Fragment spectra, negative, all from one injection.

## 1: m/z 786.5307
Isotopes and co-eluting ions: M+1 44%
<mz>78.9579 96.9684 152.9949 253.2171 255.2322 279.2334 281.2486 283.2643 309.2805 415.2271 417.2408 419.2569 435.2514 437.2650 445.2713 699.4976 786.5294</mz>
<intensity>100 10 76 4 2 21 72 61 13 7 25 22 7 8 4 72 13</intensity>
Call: Lipid: PS 18:1_18:1 (C42H78NO10P, [M-H]-). Chain lengths come from the fragments; sn-positions and double-bond positions are open. It comes off at 298 s. CE 40.

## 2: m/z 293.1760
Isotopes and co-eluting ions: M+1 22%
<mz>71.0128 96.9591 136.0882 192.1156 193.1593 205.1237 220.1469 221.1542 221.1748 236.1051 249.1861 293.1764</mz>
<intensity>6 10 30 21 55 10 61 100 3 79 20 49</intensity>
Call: Fragment formulas: 249.1861 C16H25O2-, 221.1542 C14H21O2-, 205.1237 C13H17O2-, 193.1593 C13H21O-. Level 4: C17H25O4-. It comes off at 298 s. CE 40.

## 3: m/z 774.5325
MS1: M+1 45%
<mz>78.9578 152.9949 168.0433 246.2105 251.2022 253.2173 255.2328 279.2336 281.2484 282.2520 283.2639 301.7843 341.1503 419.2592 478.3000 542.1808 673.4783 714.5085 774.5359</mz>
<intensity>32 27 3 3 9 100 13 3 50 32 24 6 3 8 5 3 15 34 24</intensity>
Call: Peaks explained: 714.5085 C39H73NO8P-, 283.2639 C18H35O2-, 281.2484 C18H33O2-, 255.2328 C16H31O2-, 253.2173 C16H29O2-, 152.9949 C3H6O5P-. Fragments are those of a phosphatidylcholine. Mass fits PC 16:1_16:1, C40H76NO8P, as [M+HCOO]-. It comes off at 298 s. CE 40.

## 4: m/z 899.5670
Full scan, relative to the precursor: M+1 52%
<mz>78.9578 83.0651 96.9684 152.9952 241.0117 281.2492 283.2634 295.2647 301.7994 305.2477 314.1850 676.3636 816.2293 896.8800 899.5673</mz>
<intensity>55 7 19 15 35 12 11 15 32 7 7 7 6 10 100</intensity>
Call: Fragment formulas: 295.2647 C19H35O2-, 281.2492 C18H33O2-, 241.0117 C6H10O8P-, 152.9952 C3H6O5P-. PI 19:1_20:3, C48H85O13P, [M-H]-; phosphatidylinositol by its class-specific fragments. Double-bond positions are not determined. It comes off at 299 s. CE 40.

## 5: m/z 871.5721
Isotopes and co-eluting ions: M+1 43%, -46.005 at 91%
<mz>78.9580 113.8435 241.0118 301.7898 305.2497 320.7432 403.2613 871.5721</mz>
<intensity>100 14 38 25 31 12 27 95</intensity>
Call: Peaks explained: 403.2613 C21H40O5P-, 241.0118 C6H10O8P-, 78.9580 O3P-. Composition C47H84O12P-; not identified further. Confidence 0.92. It comes off at 299 s. CE 40.

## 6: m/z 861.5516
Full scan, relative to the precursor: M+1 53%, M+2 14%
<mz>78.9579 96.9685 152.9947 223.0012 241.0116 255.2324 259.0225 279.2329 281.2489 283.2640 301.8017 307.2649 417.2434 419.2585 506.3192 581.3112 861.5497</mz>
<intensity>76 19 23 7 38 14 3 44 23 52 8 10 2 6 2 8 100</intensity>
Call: Fragment formulas: 283.2640 C18H35O2-, 279.2329 C18H31O2-, 241.0116 C6H10O8P-. phosphatidylinositol; PI 36:2; C45H83O13P; [M-H]-. It comes off at 299 s. CE 40.

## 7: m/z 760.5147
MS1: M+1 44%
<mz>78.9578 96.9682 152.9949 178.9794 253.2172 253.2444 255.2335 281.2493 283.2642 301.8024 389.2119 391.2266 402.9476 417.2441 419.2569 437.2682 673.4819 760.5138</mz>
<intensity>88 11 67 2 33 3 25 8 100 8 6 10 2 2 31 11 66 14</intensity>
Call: Peaks explained: 673.4819 C37H70O8P-, 283.2642 C18H35O2-, 152.9949 C3H6O5P-. PS 16:1_18:0, C40H76NO10P, [M-H]-; phosphatidylserine by its class-specific fragments. It comes off at 299 s. CE 40.

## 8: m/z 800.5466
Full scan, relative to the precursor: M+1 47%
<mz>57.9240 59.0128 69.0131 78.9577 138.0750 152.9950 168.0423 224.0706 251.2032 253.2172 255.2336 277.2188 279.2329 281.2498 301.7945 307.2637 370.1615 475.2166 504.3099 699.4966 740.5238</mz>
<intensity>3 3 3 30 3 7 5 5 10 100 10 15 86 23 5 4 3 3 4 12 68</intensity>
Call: Peaks explained: 740.5238 C41H75NO8P-, 699.4966 C39H72O8P-, 279.2329 C18H31O2-, 253.2172 C16H29O2-. phosphatidylcholine; PC 16:1_18:2; C42H78NO8P; [M+HCOO]-. It comes off at 300 s. CE 40.

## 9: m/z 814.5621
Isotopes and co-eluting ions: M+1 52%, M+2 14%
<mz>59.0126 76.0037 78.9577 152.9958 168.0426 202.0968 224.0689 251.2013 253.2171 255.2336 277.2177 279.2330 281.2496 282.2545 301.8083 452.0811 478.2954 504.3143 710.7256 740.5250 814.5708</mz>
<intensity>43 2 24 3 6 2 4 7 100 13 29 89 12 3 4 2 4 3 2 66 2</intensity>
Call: Fragment formulas: 279.2330 C18H31O2-, 253.2171 C16H29O2-. Fragments are those of a phosphatidylcholine. Mass fits PC 16:1_18:2, C42H78NO8P, as [M+CH3COO]-. Double-bond positions are not determined. It comes off at 300 s. CE 40.

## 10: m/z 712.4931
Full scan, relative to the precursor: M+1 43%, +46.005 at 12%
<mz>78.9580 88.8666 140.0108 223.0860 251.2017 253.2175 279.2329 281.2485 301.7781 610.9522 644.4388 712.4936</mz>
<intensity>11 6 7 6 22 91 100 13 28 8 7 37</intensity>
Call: Main product ions: 281.2485 C18H33O2-, 279.2329 C18H31O2-, 253.2175 C16H29O2-, 251.2017 C16H27O2-. PE 16:1_18:2, C39H72NO8P, [M-H]-; phosphatidylethanolamine by its class-specific fragments. Double-bond positions are not determined. It comes off at 301 s. CE 40.

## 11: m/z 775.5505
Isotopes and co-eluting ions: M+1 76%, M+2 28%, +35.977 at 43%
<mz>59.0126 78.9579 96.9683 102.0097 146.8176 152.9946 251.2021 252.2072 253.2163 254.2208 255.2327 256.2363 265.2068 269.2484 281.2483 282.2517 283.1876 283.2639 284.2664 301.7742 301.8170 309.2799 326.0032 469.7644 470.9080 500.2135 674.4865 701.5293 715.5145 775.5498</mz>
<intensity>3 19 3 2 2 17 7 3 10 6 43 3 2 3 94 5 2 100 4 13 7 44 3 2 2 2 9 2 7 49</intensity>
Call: Assigned ions: 283.2639 C18H35O2-, 281.2483 C18H33O2-. phosphatidylglycerol (or its isomer BMP); PG 36:1; C42H81O10P; [M-H]-. It comes off at 301 s. CE 40.

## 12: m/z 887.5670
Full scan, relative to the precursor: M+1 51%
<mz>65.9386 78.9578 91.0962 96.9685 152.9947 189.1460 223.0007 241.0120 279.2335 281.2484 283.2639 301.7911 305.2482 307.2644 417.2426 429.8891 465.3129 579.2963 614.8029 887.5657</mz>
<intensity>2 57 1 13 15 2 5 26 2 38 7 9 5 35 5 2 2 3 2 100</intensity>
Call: Main product ions: 307.2644 C20H35O2-, 281.2484 C18H33O2-, 241.0120 C6H10O8P-, 152.9947 C3H6O5P-. phosphatidylinositol; PI 18:1_20:2; C47H85O13P; [M-H]-. It comes off at 302 s. CE 40.

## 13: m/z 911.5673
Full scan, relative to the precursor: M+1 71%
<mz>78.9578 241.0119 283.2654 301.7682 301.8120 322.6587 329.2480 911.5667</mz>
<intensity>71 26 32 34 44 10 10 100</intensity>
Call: Peaks explained: 329.2480 C22H33O2-, 241.0119 C6H10O8P-. [M-H]- of PI 18:0_22:5, C49H85O13P (rule-based lipid annotation). Chain lengths come from the fragments; sn-positions and double-bond positions are open. It comes off at 302 s. CE 40.

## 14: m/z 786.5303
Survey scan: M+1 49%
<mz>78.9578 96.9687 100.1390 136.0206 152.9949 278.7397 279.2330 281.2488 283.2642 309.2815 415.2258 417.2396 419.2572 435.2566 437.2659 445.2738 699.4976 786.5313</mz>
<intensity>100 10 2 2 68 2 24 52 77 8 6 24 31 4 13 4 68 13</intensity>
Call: Level 3: PS 36:2 | C42H78NO10P | [M-H]-. Only the total of carbons and double bonds is known. It comes off at 302 s. CE 40.

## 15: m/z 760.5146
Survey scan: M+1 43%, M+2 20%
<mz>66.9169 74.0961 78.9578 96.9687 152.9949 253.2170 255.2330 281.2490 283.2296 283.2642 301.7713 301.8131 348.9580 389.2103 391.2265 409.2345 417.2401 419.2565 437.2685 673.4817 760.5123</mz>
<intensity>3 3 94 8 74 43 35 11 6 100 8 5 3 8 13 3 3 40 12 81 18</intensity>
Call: Main product ions: 673.4817 C37H70O8P-, 283.2642 C18H35O2-. PS 16:1_18:0, C40H76NO10P, [M-H]-; phosphatidylserine by its class-specific fragments. It comes off at 304 s. CE 40.

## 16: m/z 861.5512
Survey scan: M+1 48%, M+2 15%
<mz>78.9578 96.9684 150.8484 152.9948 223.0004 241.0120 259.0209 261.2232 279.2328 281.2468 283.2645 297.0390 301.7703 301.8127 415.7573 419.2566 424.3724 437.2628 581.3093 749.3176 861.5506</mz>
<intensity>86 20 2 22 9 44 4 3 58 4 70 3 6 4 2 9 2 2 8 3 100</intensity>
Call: Fragments: 283.2645 C18H35O2-, 279.2328 C18H31O2-, 241.0120 C6H10O8P-. PI 18:0_18:2, C45H83O13P, [M-H]-; phosphatidylinositol by its class-specific fragments. It comes off at 304 s. CE 40.

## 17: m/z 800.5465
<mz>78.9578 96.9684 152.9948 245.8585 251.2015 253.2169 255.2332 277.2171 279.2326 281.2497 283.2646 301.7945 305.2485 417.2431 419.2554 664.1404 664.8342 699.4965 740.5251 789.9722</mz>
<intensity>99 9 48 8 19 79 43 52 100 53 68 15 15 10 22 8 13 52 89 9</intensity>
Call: Fragments: 740.5251 C41H75NO8P-, 283.2646 C18H35O2-, 279.2326 C18H31O2-, 253.2169 C16H29O2-. Lipid: PC 34:3 (C42H78NO8P, [M+HCOO]-). It comes off at 304 s. CE 40.

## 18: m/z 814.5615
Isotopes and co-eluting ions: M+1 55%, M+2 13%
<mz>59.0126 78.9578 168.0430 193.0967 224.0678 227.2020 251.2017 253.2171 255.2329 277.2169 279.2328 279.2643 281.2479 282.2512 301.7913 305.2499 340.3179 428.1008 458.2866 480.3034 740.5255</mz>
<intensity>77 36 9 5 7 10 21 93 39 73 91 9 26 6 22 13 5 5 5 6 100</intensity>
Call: Main product ions: 279.2328 C18H31O2-, 253.2171 C16H29O2-. phosphatidylcholine; PC 34:3; C42H78NO8P; [M+CH3COO]-. It comes off at 305 s. CE 40.

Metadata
Organism or sample type: Homo sapiens
Mass spectrometer: Thermo Q Exactive HF hybrid Orbitrap
Preparation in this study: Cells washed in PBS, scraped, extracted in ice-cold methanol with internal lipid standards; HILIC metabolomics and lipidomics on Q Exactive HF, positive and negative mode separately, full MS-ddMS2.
Time: 4 days
Treatment: mock infection (DMEM only)
Material: A549 cells
Strain: A549
Dataset: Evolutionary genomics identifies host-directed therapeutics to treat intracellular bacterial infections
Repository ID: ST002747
